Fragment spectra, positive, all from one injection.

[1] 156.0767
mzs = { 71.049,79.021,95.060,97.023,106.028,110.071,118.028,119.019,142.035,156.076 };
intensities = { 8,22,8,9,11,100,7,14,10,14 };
ion = ["C4H7O+ (loss of C2H3N3O)","","C5H7N2+ (loss of CH3NO2)","","","C5H8N3+ (loss of CH2O2)","","","","C6H10N3O2+ precursor"]
C6H10N3O2+; most likely C6H9N3O2 as [M+H]+. No structure assigned. Likely class: Carboxylic acids and derivatives. (p = 0.90). RT = 0.3 min.
Candidates for C6H9N3O2 [M+H]+, with the chance of each: histidine, NC(Cc1c[nH]cn1)C(=O)O, p=35% | Cc1ncc(N)n1CC(=O)O (in silico), p=7% | 3-Imidazolyl-alanine, NC(Cc1ncc[nH]1)C(=O)O, p=4% | none of these, p=54%

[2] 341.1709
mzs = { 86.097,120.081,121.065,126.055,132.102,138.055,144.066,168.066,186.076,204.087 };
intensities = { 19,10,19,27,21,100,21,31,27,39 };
ion = ["C5H12N+","C8H10N+","C8H9O+","C6H8NO2+","C6H14NO2+","C7H8NO2+","C6H10NO3+","C8H10NO3+","C8H12NO4+","C8H14NO5+"]
C16H25N2O6+; most likely C16H24N2O6 as [M+H]+. No structure assigned. Likely class: Organooxygen compounds. (p = 0.94). RT = 0.5 min.
Candidates for C16H24N2O6 [M+H]+, with the chance of each: CC(=O)NC1C(Oc2ccc(CCN)cc2)OC(CO)C(O)C1O (in silico), p=15% | none of these, p=85%

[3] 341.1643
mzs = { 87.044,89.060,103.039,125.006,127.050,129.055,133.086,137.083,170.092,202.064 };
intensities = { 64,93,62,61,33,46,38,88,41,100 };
ion = ["C4H7O2+","","C4H7O3+","C6H5OS+","C5H7N2O2+","C6H9O3+","","C8H11NO+•","C7H12N3O2+","C7H12N3O2S+"]
C15H25N4O3S+; most likely C15H24N4O3S as [M+H]+. No structure assigned. Likely class: Organonitrogen compounds. (p = 0.95). RT = 1.9 min

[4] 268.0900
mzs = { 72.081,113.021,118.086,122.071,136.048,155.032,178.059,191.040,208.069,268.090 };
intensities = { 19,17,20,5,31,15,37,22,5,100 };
ion = ["C4H10N+","C3H6NaO3+","C5H12NO2+","C6H8N3+","C4H7N3NaO+","C5H8NaO4+","C6H9N3NaO2+ (loss of C3H6O3)","","C7H11N3NaO3+ (loss of C2H4O2)","C9H15N3NaO5+ precursor"]
C9H15N3NaO5+; most likely C9H15N3O5 as [M+Na]+. No structure assigned. (p = 0.92). RT = 0.3 min.
Candidates for C9H15N3O5 [M+Na]+, with the chance of each: NC1=NC(=O)N(C2OC(CO)C(O)C2O)CC1, p=20% | none of these, p=80%

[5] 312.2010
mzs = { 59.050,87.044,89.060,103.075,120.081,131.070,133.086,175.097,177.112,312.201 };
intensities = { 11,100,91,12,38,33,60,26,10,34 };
ion = ["C3H7O+","C4H7O2+","C4H9O2+","C5H11O2+","","C6H11O3+","","","C8H17O4+","C13H30NO7+ precursor"]
Composition C13H30NO7+; not identified further. (p = 1.00). RT = 2.5 min

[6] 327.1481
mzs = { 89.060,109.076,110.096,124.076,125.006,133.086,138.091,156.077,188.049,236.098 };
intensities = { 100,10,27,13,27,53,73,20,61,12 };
ion = ["","C6H9N2+","C7H12N+","C7H10NO+","C6H5OS+","","C8H12NO+","C6H10N3O2+","C6H10N3O2S+","C12H16N2OS+•"]
C14H23N4O3S+; most likely C14H22N4O3S as [M+H]+. No structure assigned. Likely class: Organonitrogen compounds. (p = 0.95). RT = 1.9 min

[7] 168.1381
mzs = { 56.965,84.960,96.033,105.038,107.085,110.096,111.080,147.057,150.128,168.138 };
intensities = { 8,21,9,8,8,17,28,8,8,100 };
ion = ["","","","","C8H11+ (loss of C2H7NO)","C7H12N+ (loss of C3H6O)","C7H11O+ (loss of C3H7N)","","C10H16N+ (loss of H2O)","C10H18NO+ precursor"]
Composition C10H18NO+; not identified further. Another ion of the same compound would help confirm this. (p = 0.94). RT = 0.7 min

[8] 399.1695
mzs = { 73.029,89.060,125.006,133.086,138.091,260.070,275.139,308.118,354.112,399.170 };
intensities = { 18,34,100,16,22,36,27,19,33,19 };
ion = ["C3H5O2+","","C6H5OS+","","C8H12NO+","C9H14N3O4S+","C15H19N2O3+","C15H20N2O3S+•","C15H20N3O5S+ (loss of C2H7N)","C17H27N4O5S+ precursor"]
C17H27N4O5S+; most likely C17H26N4O5S as [M+H]+. No structure assigned. Likely class: Organonitrogen compounds. (p = 0.94). RT = 1.4 min

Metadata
Species: Homo sapiens
Mass spectrometer: Q Exactive
Study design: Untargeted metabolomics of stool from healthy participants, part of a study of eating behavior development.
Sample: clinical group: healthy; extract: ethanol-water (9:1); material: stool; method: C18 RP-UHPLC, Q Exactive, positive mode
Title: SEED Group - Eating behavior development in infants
